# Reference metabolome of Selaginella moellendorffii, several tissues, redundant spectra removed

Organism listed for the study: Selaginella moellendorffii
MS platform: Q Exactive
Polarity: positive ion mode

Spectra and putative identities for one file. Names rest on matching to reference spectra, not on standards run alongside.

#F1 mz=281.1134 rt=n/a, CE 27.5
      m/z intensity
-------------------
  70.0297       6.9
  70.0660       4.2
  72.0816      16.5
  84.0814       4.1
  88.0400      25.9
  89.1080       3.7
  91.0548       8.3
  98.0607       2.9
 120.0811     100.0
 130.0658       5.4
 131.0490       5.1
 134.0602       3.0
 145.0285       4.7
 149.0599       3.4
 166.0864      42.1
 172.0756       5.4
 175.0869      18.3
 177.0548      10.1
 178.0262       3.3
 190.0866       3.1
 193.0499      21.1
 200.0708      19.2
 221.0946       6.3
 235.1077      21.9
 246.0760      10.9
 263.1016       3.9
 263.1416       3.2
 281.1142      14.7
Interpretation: [M+H]+ of C13H16N2O5. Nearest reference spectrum Asp-Phe, NC(CC(=O)O)C(=O)NC(Cc1ccccc1)C(=O)O; the fit is partial, so an isomer is as likely. Class: Organic acids and derivatives / Carboxylic acids and derivatives.

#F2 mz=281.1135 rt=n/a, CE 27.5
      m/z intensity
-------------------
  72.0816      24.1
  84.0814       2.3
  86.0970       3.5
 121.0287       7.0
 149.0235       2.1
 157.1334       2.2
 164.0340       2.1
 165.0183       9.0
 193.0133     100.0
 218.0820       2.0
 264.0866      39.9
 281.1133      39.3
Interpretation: Likely formula C13H16N2O5 ([M+H]+, ion C13H17N2O5+). Class: Benzene and substituted derivatives.
Structure candidates for C13H16N2O5 [M+H]+, most likely first: NCCCCNC(=O)c1cc(C(=O)O)cc(C(=O)O)c1 (in silico): 0.15 | NCCCCNC(=O)c1c(O)cc(=O)c(O)cc1C=O (in silico): 0.03 | not listed: 0.82

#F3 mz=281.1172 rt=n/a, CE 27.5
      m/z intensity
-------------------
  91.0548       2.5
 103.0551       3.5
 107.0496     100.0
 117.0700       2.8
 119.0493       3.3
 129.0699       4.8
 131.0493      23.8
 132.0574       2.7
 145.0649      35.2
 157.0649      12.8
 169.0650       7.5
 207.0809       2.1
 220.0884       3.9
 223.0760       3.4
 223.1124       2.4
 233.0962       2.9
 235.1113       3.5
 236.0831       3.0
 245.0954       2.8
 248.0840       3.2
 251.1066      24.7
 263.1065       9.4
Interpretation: Ion formula C18H17O3+; adduct and structure open.

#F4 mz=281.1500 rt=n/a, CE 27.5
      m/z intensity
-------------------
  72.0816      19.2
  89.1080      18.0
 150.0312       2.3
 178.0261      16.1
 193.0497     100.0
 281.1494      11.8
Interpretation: Assigned ions: 193.0497 C10H9O4+, 89.1080 C4H13N2+, 72.0816 C4H10N+. Level 3: related to the [M+H]+ ion of Caffeoyl putrescin, NCCCCNC(=O)C=Cc1ccc(O)c(O)c1, with +CH2O (+30.0106 Da). Formula C14H20N2O4, [M+H]+. The scaffold is a hypothesis.

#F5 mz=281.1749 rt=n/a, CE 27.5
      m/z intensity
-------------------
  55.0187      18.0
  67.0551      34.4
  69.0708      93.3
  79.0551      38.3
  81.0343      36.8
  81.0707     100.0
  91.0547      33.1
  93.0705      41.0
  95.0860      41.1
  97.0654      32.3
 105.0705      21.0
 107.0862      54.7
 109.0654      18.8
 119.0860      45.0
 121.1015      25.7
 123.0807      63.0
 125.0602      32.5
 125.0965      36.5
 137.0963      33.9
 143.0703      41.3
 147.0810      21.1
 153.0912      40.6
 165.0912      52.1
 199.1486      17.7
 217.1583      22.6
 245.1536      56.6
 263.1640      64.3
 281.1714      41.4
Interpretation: Ion formula C16H25O4+; adduct and structure open.

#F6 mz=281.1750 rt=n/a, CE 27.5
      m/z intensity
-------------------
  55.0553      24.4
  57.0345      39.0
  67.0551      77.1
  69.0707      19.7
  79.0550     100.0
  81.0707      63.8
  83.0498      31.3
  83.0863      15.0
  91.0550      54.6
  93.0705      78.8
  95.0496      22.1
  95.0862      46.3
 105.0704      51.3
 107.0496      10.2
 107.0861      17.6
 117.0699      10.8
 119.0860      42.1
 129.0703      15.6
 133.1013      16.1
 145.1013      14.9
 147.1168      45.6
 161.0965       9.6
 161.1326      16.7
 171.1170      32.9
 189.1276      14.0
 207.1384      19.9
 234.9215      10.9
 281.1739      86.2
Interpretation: Fragment formulas: 93.0705 C7H9+, 79.0550 C6H7+, 67.0551 C5H7+. Ion formula C16H25O4+; adduct and structure open.

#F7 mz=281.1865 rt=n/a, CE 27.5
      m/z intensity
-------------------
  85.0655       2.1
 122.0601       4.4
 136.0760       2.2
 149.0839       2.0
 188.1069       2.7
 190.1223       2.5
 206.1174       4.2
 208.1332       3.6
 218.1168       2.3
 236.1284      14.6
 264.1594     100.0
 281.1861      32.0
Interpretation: Ion formula C15H25N2O3+; adduct and structure open.

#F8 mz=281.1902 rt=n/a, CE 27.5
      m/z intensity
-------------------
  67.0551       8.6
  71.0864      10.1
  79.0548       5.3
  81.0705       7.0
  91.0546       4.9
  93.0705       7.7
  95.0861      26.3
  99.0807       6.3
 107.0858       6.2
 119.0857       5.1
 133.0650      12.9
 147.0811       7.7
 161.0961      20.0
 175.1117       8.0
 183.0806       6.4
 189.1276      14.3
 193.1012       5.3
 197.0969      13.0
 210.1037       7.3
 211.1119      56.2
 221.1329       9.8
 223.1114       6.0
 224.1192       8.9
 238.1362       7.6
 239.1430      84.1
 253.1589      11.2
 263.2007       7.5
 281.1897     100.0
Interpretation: Ion formula C20H25O+; adduct and structure open.

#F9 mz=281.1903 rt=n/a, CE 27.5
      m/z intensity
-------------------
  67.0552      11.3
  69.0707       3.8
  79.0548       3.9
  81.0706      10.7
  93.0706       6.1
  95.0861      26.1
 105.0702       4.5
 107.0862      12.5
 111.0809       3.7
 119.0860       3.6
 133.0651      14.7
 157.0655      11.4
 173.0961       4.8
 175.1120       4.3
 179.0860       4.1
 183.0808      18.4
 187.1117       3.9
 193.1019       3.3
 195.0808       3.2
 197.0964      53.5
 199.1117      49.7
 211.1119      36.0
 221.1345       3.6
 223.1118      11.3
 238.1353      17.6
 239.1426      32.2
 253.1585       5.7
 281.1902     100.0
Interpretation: Ion formula C20H25O+; adduct and structure open.

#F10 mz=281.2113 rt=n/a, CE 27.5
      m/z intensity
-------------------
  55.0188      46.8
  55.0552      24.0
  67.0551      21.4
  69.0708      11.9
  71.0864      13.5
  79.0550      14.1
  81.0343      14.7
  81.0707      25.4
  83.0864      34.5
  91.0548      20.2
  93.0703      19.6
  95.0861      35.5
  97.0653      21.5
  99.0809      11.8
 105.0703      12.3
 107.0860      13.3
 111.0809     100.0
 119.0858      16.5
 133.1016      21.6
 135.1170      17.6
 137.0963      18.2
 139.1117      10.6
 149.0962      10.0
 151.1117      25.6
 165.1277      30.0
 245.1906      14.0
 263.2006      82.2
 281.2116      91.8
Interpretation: Peaks explained: 263.2006 C17H27O2+, 165.1277 C11H17O+, 111.0809 C7H11O+, 95.0861 C7H11+, 83.0864 C6H11+, 55.0188 C3H3O+. Ion formula C17H29O3+; adduct and structure open.

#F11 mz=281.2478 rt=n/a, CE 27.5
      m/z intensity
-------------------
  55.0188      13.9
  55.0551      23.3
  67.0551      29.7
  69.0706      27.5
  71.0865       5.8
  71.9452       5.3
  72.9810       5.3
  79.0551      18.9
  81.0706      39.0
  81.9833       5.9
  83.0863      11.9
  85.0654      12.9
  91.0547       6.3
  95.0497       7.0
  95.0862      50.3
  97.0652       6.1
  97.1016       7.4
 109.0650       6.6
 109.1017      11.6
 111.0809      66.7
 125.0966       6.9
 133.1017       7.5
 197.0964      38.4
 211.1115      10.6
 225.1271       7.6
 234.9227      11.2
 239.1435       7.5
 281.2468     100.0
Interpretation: Ion formula C18H33O2+; adduct and structure open.

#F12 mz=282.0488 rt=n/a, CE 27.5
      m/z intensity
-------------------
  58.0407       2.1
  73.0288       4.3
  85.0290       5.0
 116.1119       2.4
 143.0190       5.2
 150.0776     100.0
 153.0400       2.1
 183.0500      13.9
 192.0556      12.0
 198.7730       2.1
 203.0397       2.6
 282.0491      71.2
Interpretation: No confident match or formula.

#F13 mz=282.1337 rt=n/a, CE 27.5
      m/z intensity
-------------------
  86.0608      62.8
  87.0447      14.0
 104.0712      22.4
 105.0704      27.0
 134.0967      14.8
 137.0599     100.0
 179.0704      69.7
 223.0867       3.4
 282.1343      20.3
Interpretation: Ion formula C14H20NO5+; adduct and structure open.

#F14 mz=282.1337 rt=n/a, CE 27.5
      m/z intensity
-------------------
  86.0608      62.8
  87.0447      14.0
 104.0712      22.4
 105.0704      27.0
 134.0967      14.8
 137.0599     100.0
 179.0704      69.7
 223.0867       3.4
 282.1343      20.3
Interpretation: Ion formula C14H20NO5+; adduct and structure open.

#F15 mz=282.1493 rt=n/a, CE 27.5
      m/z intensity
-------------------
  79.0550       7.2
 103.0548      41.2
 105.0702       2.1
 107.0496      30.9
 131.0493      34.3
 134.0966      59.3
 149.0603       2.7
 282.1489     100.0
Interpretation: Peaks explained: 134.0966 C9H12N+, 131.0493 C9H7O+, 103.0548 C8H7+. Formula C18H19NO2 ([M+H]+), rings plus double bonds: 10. No structure assigned.

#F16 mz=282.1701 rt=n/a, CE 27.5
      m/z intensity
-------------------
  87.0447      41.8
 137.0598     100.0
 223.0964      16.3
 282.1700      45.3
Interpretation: Ion formula C15H24NO4+; adduct and structure open.

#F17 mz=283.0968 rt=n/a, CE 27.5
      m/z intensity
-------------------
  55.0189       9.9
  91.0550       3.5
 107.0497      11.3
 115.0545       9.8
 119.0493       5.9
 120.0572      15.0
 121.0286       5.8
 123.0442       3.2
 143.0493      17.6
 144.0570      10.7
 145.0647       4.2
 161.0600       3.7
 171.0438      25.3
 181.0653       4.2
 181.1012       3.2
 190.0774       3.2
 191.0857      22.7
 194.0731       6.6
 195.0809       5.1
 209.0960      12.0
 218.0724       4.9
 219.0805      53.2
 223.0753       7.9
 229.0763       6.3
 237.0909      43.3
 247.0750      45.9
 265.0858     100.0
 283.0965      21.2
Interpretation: Fragments: 265.0858 C17H13O3+, 219.0805 C16H11O+. Likely formula C17H14O4 ([M+H]+, ion C17H15O4+).

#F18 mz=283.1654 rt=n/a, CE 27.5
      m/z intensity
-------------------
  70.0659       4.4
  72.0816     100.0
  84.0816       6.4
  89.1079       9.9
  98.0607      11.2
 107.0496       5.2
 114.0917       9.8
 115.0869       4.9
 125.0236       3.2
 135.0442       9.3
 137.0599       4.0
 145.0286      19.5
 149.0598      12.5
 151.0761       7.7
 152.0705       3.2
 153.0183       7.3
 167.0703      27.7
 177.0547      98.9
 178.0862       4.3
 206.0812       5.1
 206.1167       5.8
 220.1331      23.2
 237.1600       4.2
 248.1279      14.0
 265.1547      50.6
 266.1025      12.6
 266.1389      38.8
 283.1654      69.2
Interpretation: Main product ions: 266.1389 C14H20NO4+, 265.1547 C14H21N2O3+, 72.0816 C4H10N+. Likely formula C14H22N2O4 ([M+H]+, ion C14H23N2O4+).

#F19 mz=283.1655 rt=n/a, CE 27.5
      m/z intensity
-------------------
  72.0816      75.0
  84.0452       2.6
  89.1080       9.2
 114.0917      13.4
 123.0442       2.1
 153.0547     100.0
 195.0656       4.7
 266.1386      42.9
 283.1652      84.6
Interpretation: Assigned ions: 266.1386 C14H20NO4+, 153.0547 C8H9O3+, 114.0917 C6H12NO+, 72.0816 C4H10N+. Likely formula C14H22N2O4 ([M+H]+, ion C14H23N2O4+). Class: Phenols.

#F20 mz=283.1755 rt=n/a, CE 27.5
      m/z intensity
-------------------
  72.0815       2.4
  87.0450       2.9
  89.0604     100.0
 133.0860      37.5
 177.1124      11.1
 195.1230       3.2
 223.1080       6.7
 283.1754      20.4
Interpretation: Fragment formulas: 133.0860 C6H13O3+, 89.0604 C4H9O2+. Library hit: Hexaethylene glycol; C12H26O7; [M+H]+; OCCOCCOCCOCCOCCOCCO. Compound class: Organic oxygen compounds > Organooxygen compounds.
